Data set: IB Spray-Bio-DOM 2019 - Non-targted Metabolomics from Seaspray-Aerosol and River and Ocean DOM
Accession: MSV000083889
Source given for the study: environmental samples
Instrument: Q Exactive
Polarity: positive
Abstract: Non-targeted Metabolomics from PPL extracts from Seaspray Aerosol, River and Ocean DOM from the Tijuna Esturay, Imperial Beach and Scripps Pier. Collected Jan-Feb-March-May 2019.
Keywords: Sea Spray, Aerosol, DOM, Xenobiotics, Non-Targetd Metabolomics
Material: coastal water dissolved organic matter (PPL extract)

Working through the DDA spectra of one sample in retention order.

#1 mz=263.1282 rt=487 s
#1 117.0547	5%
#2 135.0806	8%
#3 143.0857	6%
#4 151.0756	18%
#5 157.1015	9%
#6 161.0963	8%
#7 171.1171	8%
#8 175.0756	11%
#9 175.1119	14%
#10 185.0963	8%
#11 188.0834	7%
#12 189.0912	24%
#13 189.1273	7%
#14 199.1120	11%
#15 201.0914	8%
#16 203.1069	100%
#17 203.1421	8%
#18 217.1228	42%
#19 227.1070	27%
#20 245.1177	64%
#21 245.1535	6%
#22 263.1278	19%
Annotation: Composition C15H19O4+; not identified further. (p = 1.00).
Annotated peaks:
  m/z 263.1278 C15H19O4+ (precursor)
  m/z 245.1177 C15H17O3+
  m/z 227.1070 C15H15O2+
  m/z 217.1228 C14H17O2+
  m/z 203.1069 C13H15O2+
  m/z 201.0914 C13H13O2+
  m/z 199.1120 C14H15O+
  m/z 189.1273 C13H17O+
  m/z 189.0912 C12H13O2+
  m/z 185.0963 C13H13O+
  m/z 175.1119 C12H15O+
  m/z 175.0756 C11H11O2+
  m/z 171.1171 C13H15+
  m/z 161.0963 C11H13O+
  m/z 157.1015 C12H13+
  m/z 151.0756 C9H11O2+
  m/z 143.0857 C11H11+
  m/z 135.0806 C9H11O+
  m/z 117.0547 C5H9O3+

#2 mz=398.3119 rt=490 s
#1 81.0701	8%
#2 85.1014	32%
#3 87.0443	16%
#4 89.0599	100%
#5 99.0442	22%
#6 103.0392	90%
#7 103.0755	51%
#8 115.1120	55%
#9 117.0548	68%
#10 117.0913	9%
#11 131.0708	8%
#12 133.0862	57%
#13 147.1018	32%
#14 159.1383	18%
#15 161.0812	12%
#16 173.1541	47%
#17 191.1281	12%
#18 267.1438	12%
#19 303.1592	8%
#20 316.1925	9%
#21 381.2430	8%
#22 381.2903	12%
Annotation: C19H44NO7+; most likely C19H40O7 as [M+NH4]+. No structure assigned. Likely class: Organooxygen compounds. (p = 0.97).
Annotated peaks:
  m/z 191.1281 C9H19O4+
  m/z 173.1541 C10H21O2+
  m/z 161.0812 C7H13O4+
  m/z 159.1383 C9H19O2+
  m/z 147.1018 C7H15O3+
  m/z 131.0708 C6H11O3+
  m/z 117.0913 C6H13O2+
  m/z 117.0548 C5H9O3+
  m/z 115.1120 C7H15O+
  m/z 103.0755 C5H11O2+
  m/z 103.0392 C4H7O3+
  m/z 99.0442 C5H7O2+
  m/z 89.0599 C4H9O2+
  m/z 87.0443 C4H7O2+
  m/z 85.1014 C6H13+
  m/z 81.0701 C6H9+

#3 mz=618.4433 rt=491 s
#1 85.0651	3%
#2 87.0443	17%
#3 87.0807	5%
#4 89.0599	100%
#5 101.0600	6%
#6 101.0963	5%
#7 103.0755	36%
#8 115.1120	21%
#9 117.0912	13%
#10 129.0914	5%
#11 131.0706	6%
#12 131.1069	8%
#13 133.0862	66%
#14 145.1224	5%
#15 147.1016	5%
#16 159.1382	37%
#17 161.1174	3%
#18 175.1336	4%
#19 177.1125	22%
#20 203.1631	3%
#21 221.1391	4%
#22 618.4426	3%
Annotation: C29H64NO12+; most likely C29H60O12 as [M+NH4]+. No structure assigned. Likely class: Organooxygen compounds. (p = 0.96).
Annotated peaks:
  m/z 618.4426 C29H64NO12+ (precursor)
  m/z 221.1391 C10H21O5+
  m/z 177.1125 C8H17O4+
  m/z 159.1382 C9H19O2+
  m/z 147.1016 C7H15O3+
  m/z 145.1224 C8H17O2+
  m/z 131.1069 C7H15O2+
  m/z 131.0706 C6H11O3+
  m/z 129.0914 C7H13O2+
  m/z 117.0912 C6H13O2+
  m/z 115.1120 C7H15O+
  m/z 103.0755 C5H11O2+
  m/z 101.0963 C6H13O+
  m/z 101.0600 C5H9O2+
  m/z 89.0599 C4H9O2+
  m/z 87.0807 C5H11O+
  m/z 87.0443 C4H7O2+

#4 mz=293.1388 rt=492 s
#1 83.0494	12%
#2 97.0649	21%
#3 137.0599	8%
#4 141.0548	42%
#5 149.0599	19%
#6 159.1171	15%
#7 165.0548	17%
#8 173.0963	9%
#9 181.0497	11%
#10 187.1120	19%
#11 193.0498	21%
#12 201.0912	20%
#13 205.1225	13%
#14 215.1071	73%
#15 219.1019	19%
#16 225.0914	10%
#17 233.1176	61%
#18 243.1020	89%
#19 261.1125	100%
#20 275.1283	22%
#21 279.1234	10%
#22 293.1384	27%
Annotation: Composition C16H21O5+; not identified further. (p = 1.00).
Annotated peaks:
  m/z 293.1384 C16H21O5+ (precursor)
  m/z 279.1234 C15H19O5+
  m/z 275.1283 C16H19O4+
  m/z 261.1125 C15H17O4+
  m/z 243.1020 C15H15O3+
  m/z 233.1176 C14H17O3+
  m/z 225.0914 C15H13O2+
  m/z 219.1019 C13H15O3+
  m/z 215.1071 C14H15O2+
  m/z 205.1225 C13H17O2+
  m/z 201.0912 C13H13O2+
  m/z 193.0498 C10H9O4+
  m/z 187.1120 C13H15O+
  m/z 181.0497 C9H9O4+
  m/z 173.0963 C12H13O+
  m/z 165.0548 C9H9O3+
  m/z 159.1171 C12H15+
  m/z 149.0599 C9H9O2+
  m/z 141.0548 C7H9O3+
  m/z 137.0599 C8H9O2+
  m/z 97.0649 C6H9O+
  m/z 83.0494 C5H7O+

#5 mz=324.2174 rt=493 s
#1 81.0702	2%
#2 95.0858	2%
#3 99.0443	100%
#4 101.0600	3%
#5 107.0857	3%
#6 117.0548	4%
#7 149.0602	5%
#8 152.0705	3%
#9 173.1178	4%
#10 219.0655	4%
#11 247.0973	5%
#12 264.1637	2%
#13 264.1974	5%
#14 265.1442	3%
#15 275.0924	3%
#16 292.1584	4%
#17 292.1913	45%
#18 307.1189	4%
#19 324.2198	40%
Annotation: Composition C18H30NO4+; not identified further. (p = 0.93).
Annotated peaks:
  m/z 324.2198 C18H30NO4+ (precursor)
  m/z 292.1913 C17H26NO3+
  m/z 149.0602 C9H9O2+
  m/z 99.0443 C5H7O2+

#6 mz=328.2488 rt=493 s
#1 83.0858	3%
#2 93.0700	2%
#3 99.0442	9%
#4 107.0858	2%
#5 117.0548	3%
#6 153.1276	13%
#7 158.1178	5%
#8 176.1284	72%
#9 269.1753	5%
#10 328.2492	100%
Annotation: Composition C18H34NO4+; not identified further. (p = 1.00).
Annotated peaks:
  m/z 328.2492 C18H34NO4+ (precursor)
  m/z 269.1753 C15H25O4+
  m/z 176.1284 C8H18NO3+
  m/z 158.1178 C8H16NO2+
  m/z 153.1276 C10H17O+
  m/z 117.0548 C5H9O3+
  m/z 99.0442 C5H7O2+

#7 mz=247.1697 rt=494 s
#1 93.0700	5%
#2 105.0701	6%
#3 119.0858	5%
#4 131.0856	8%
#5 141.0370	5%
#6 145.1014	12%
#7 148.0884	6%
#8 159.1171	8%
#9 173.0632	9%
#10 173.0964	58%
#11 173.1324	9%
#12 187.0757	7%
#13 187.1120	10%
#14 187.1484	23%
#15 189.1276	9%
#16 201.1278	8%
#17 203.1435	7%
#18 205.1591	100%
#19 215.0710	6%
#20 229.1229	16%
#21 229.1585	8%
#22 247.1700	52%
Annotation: Composition C16H23O2+; not identified further. (p = 1.00).
Annotated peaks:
  m/z 247.1700 C16H23O2+ (precursor)
  m/z 229.1585 C16H21O+
  m/z 205.1591 C14H21O+
  m/z 203.1435 C14H19O+
  m/z 201.1278 C14H17O+
  m/z 189.1276 C13H17O+
  m/z 187.1484 C14H19+
  m/z 187.1120 C13H15O+
  m/z 173.1324 C13H17+
  m/z 173.0964 C12H13O+
  m/z 159.1171 C12H15+
  m/z 145.1014 C11H13+
  m/z 131.0856 C10H11+
  m/z 119.0858 C9H11+
  m/z 105.0701 C8H9+
  m/z 93.0700 C7H9+

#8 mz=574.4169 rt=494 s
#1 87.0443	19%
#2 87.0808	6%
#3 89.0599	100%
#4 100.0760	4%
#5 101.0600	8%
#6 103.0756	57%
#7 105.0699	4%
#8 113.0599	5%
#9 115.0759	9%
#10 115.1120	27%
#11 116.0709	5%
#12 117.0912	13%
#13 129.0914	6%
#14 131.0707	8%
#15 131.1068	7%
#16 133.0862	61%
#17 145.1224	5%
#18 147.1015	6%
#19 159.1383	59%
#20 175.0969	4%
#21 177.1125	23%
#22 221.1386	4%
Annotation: C27H60NO11+; most likely C27H56O11 as [M+NH4]+. No structure assigned. Likely class: Organooxygen compounds. (p = 0.97).
Annotated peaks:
  m/z 221.1386 C10H21O5+
  m/z 177.1125 C8H17O4+
  m/z 175.0969 C8H15O4+
  m/z 159.1383 C9H19O2+
  m/z 147.1015 C7H15O3+
  m/z 145.1224 C8H17O2+
  m/z 131.1068 C7H15O2+
  m/z 131.0707 C6H11O3+
  m/z 129.0914 C7H13O2+
  m/z 117.0912 C6H13O2+
  m/z 115.1120 C7H15O+
  m/z 115.0759 C6H11O2+
  m/z 113.0599 C6H9O2+
  m/z 103.0756 C5H11O2+
  m/z 101.0600 C5H9O2+
  m/z 89.0599 C4H9O2+
  m/z 87.0808 C5H11O+
  m/z 87.0443 C4H7O2+

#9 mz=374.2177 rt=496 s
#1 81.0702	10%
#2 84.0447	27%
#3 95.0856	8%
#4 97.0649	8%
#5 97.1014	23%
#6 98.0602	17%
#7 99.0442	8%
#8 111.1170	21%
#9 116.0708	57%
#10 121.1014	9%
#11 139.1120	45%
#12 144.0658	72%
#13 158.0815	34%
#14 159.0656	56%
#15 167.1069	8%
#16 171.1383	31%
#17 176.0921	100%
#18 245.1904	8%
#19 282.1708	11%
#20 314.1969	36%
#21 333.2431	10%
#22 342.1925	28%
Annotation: Composition C18H32NO7+; not identified further. Likely class: Carboxylic acids and derivatives. (p = 1.00).
Annotated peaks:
  m/z 342.1925 C17H28NO6+
  m/z 314.1969 C16H28NO5+
  m/z 282.1708 C15H24NO4+
  m/z 245.1904 C17H25O+
  m/z 176.0921 C7H14NO4+
  m/z 171.1383 C10H19O2+
  m/z 167.1069 C10H15O2+
  m/z 159.0656 C7H11O4+
  m/z 158.0815 C7H12NO3+
  m/z 144.0658 C6H10NO3+
  m/z 139.1120 C9H15O+
  m/z 121.1014 C9H13+
  m/z 116.0708 C5H10NO2+
  m/z 111.1170 C8H15+
  m/z 99.0442 C5H7O2+
  m/z 98.0602 C5H8NO+
  m/z 97.1014 C7H13+
  m/z 97.0649 C6H9O+
  m/z 95.0856 C7H11+
  m/z 84.0447 C4H6NO+
  m/z 81.0702 C6H9+

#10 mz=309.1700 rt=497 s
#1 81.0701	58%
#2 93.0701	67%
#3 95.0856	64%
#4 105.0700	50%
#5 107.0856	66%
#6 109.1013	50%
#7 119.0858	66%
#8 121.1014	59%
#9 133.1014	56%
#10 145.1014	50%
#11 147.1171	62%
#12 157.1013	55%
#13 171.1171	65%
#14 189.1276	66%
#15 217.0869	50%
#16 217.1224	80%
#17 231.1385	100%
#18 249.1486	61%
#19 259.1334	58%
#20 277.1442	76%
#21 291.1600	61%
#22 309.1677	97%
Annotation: Not annotated.

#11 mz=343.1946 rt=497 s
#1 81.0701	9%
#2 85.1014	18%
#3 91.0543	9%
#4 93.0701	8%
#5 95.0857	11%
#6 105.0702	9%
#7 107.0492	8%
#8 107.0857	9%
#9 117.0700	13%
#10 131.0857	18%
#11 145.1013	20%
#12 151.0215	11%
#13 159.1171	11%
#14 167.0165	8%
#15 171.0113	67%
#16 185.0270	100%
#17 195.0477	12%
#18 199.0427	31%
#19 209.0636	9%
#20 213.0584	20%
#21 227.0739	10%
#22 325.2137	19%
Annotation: C18H31O4S+; most likely C18H30O4S as [M+H]+. No structure assigned. (p = 0.98).
Annotated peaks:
  m/z 227.0739 C11H15O3S+
  m/z 213.0584 C10H13O3S+
  m/z 199.0427 C9H11O3S+
  m/z 185.0270 C8H9O3S+
  m/z 171.0113 C7H7O3S+
  m/z 167.0165 C8H7O2S+
  m/z 159.1171 C12H15+
  m/z 151.0215 C8H7OS+
  m/z 145.1013 C11H13+
  m/z 131.0857 C10H11+
  m/z 117.0700 C9H9+
  m/z 107.0857 C8H11+
  m/z 107.0492 C7H7O+
  m/z 105.0702 C8H9+
  m/z 95.0857 C7H11+
  m/z 93.0701 C7H9+
  m/z 91.0543 C7H7+
  m/z 85.1014 C6H13+
  m/z 81.0701 C6H9+
Chance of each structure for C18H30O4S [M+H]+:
  O=S(=O)(O)c1ccc(CCCCCCCCCCCCO)cc1 (in silico) 0.13
  none of these 0.87

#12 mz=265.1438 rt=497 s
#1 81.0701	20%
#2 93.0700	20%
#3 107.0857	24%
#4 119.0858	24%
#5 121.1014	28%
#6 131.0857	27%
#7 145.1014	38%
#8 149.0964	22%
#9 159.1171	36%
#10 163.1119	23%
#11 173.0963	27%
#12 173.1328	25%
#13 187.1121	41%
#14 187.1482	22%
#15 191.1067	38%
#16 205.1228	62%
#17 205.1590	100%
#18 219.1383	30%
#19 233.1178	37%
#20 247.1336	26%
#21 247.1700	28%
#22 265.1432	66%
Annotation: Composition C15H21O4+; not identified further. (p = 1.00).
Annotated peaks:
  m/z 265.1432 C15H21O4+ (precursor)
  m/z 247.1336 C15H19O3+
  m/z 233.1178 C14H17O3+
  m/z 219.1383 C14H19O2+
  m/z 205.1228 C13H17O2+
  m/z 191.1067 C12H15O2+
  m/z 187.1482 C14H19+
  m/z 187.1121 C13H15O+
  m/z 173.1328 C13H17+
  m/z 173.0963 C12H13O+
  m/z 163.1119 C11H15O+
  m/z 159.1171 C12H15+
  m/z 149.0964 C10H13O+
  m/z 145.1014 C11H13+
  m/z 131.0857 C10H11+
  m/z 121.1014 C9H13+
  m/z 119.0858 C9H11+
  m/z 107.0857 C8H11+
  m/z 93.0700 C7H9+
  m/z 81.0701 C6H9+

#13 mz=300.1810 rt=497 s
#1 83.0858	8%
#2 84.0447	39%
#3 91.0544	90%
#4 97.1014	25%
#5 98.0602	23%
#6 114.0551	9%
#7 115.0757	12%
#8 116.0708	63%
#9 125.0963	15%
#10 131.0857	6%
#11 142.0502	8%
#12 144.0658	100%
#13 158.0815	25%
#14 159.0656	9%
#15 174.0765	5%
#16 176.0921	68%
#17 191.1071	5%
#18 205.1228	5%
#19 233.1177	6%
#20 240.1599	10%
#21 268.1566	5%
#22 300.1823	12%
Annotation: Composition C15H26NO5+; not identified further. Likely class: Carboxylic acids and derivatives. (p = 0.99).
Annotated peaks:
  m/z 300.1823 C15H26NO5+ (precursor)
  m/z 240.1599 C13H22NO3+
  m/z 233.1177 C14H17O3+
  m/z 205.1228 C13H17O2+
  m/z 191.1071 C12H15O2+
  m/z 176.0921 C7H14NO4+
  m/z 174.0765 C7H12NO4+
  m/z 159.0656 C7H11O4+
  m/z 158.0815 C7H12NO3+
  m/z 144.0658 C6H10NO3+
  m/z 142.0502 C6H8NO3+
  m/z 131.0857 C10H11+
  m/z 125.0963 C8H13O+
  m/z 116.0708 C5H10NO2+
  m/z 115.0757 C6H11O2+
  m/z 114.0551 C5H8NO2+
  m/z 98.0602 C5H8NO+
  m/z 97.1014 C7H13+
  m/z 91.0544 C7H7+
  m/z 84.0447 C4H6NO+
  m/z 83.0858 C6H11+

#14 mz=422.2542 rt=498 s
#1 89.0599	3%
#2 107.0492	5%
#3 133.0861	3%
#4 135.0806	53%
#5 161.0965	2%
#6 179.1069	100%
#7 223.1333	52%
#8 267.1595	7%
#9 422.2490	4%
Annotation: Composition C23H36NO6+; not identified further. Likely class: Benzene and substituted derivatives. (p = 1.00).
Annotated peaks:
  m/z 267.1595 C15H23O4+
  m/z 223.1333 C13H19O3+
  m/z 179.1069 C11H15O2+
  m/z 135.0806 C9H11O+
  m/z 107.0492 C7H7O+

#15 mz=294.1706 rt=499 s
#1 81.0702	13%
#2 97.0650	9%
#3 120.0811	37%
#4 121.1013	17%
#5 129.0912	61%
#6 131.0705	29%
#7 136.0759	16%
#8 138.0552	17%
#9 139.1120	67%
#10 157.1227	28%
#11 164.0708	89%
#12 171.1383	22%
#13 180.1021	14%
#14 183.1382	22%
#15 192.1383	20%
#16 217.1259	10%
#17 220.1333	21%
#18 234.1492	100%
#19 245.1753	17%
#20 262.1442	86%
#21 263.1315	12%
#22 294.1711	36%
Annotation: Composition C16H24NO4+; not identified further. (p = 0.99).
Annotated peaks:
  m/z 294.1711 C16H24NO4+ (precursor)
  m/z 262.1442 C15H20NO3+
  m/z 234.1492 C14H20NO2+
  m/z 220.1333 C13H18NO2+
  m/z 192.1383 C12H18NO+
  m/z 183.1382 C11H19O2+
  m/z 180.1021 C10H14NO2+
  m/z 171.1383 C10H19O2+
  m/z 164.0708 C9H10NO2+
  m/z 157.1227 C9H17O2+
  m/z 139.1120 C9H15O+
  m/z 138.0552 C7H8NO2+
  m/z 136.0759 C8H10NO+
  m/z 131.0705 C6H11O3+
  m/z 129.0912 C7H13O2+
  m/z 121.1013 C9H13+
  m/z 120.0811 C8H10N+
  m/z 97.0650 C6H9O+
  m/z 81.0702 C6H9+

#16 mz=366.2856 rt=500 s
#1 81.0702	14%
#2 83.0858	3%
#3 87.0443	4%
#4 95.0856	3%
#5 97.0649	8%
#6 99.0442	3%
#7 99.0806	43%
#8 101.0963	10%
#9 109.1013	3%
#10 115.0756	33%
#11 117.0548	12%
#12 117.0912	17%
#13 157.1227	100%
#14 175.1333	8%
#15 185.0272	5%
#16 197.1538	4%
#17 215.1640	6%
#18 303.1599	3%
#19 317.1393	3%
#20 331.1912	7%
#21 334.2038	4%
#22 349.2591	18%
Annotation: C18H40NO6+; most likely C18H36O6 as [M+NH4]+. No structure assigned. (p = 0.90).
Annotated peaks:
  m/z 349.2591 C18H37O6+
  m/z 175.1333 C9H19O3+
  m/z 157.1227 C9H17O2+
  m/z 117.0912 C6H13O2+
  m/z 117.0548 C5H9O3+
  m/z 115.0756 C6H11O2+
  m/z 101.0963 C6H13O+
  m/z 99.0806 C6H11O+
  m/z 97.0649 C6H9O+
  m/z 81.0702 C6H9+
Chance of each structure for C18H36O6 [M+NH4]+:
  CC1COC(C)COC(C)COC(C)COC(C)COC(C)CO1 0.07
  1,5,9,13,17,21-hexaoxacyclotetracosane, C1COCCCOCCCOCCCOCCCOCCCOC1 0.04
  C=CCOCC(C)OCC(C)OCC(C)OCC(C)OCC(C)O 0.04
  none of these 0.85

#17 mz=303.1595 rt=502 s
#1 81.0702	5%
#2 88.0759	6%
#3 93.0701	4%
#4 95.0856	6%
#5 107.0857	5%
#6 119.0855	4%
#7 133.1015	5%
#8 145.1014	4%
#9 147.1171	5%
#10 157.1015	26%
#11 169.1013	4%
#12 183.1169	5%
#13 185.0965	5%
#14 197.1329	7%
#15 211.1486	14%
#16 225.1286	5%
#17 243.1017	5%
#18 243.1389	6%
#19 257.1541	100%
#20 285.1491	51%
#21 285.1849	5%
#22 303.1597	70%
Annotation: Composition C18H23O4+; not identified further. (p = 0.98).
Annotated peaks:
  m/z 303.1597 C18H23O4+ (precursor)
  m/z 285.1491 C18H21O3+
  m/z 257.1541 C17H21O2+
  m/z 243.1389 C16H19O2+
  m/z 243.1017 C15H15O3+
  m/z 225.1286 C16H17O+
  m/z 211.1486 C16H19+
  m/z 197.1329 C15H17+
  m/z 185.0965 C13H13O+
  m/z 183.1169 C14H15+
  m/z 169.1013 C13H13+
  m/z 157.1015 C12H13+
  m/z 147.1171 C11H15+
  m/z 145.1014 C11H13+
  m/z 119.0855 C9H11+
  m/z 107.0857 C8H11+
  m/z 95.0856 C7H11+
  m/z 93.0701 C7H9+
  m/z 81.0702 C6H9+

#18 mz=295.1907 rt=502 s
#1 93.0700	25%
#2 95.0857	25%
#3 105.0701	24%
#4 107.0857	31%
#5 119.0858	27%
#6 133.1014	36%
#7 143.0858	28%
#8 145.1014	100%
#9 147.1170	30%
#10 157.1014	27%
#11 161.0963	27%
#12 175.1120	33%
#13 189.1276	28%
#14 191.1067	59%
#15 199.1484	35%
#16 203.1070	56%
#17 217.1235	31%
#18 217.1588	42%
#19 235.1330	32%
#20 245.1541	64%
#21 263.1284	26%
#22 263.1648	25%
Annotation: Composition C17H27O4+; not identified further. (p = 1.00).
Annotated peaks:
  m/z 263.1648 C16H23O3+
  m/z 245.1541 C16H21O2+
  m/z 235.1330 C14H19O3+
  m/z 217.1588 C15H21O+
  m/z 217.1235 C14H17O2+
  m/z 199.1484 C15H19+
  m/z 191.1067 C12H15O2+
  m/z 189.1276 C13H17O+
  m/z 175.1120 C12H15O+
  m/z 161.0963 C11H13O+
  m/z 157.1014 C12H13+
  m/z 147.1170 C11H15+
  m/z 145.1014 C11H13+
  m/z 143.0858 C11H11+
  m/z 119.0858 C9H11+
  m/z 107.0857 C8H11+
  m/z 105.0701 C8H9+
  m/z 95.0857 C7H11+
  m/z 93.0700 C7H9+

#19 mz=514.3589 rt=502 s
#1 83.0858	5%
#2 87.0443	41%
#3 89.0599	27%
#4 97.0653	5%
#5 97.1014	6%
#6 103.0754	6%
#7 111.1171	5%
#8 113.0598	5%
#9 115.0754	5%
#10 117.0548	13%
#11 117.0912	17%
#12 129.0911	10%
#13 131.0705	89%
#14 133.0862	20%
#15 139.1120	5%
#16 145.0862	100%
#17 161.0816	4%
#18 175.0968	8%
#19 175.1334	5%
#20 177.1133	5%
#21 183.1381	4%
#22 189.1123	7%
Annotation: C24H52NO10+; most likely C24H48O10 as [M+NH4]+. No structure assigned. (p = 0.91).
Annotated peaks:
  m/z 189.1123 C9H17O4+
  m/z 183.1381 C11H19O2+
  m/z 177.1133 C8H17O4+
  m/z 175.1334 C9H19O3+
  m/z 175.0968 C8H15O4+
  m/z 161.0816 C7H13O4+
  m/z 145.0862 C7H13O3+
  m/z 139.1120 C9H15O+
  m/z 131.0705 C6H11O3+
  m/z 129.0911 C7H13O2+
  m/z 117.0912 C6H13O2+
  m/z 117.0548 C5H9O3+
  m/z 115.0754 C6H11O2+
  m/z 113.0598 C6H9O2+
  m/z 111.1171 C8H15+
  m/z 103.0754 C5H11O2+
  m/z 97.1014 C7H13+
  m/z 97.0653 C6H9O+
  m/z 89.0599 C4H9O2+
  m/z 87.0443 C4H7O2+
  m/z 83.0858 C6H11+

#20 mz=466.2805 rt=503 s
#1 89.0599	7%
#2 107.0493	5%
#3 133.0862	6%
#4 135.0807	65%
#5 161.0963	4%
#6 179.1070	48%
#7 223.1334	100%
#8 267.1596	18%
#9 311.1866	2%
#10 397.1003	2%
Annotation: Composition C25H40NO7+; not identified further. Likely class: Benzene and substituted derivatives. (p = 1.00).
Annotated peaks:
  m/z 267.1596 C15H23O4+
  m/z 223.1334 C13H19O3+
  m/z 179.1070 C11H15O2+
  m/z 161.0963 C11H13O+
  m/z 135.0807 C9H11O+
  m/z 107.0493 C7H7O+
